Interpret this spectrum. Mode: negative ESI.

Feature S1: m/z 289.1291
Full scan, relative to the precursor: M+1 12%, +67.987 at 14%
- vs (> 60 %): 59.014 [C2H3O2-]
- s (25–60 %): 289.127 [C13H21O7- precursor]
- m (5–25 %): 99.045 [C5H7O2-]
Assignment: The ion is C13H21O7-. It comes off at 27.6 min. CE 30.

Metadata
Organism or sample type: Caenorhabditis elegans
MS platform: Thermo Orbitrap ID-X Tribrid
Preparation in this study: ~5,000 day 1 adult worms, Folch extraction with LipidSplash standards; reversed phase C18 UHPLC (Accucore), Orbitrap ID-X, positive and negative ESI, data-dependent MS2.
Method: negative mode lipidomics, C18
Medium: NGM plates with OP50, 51 mM NaCl
Material: whole worms (day 1 adults)
Genotype: osm-8(dr170) mutant
Time: day 1 adult
Dataset: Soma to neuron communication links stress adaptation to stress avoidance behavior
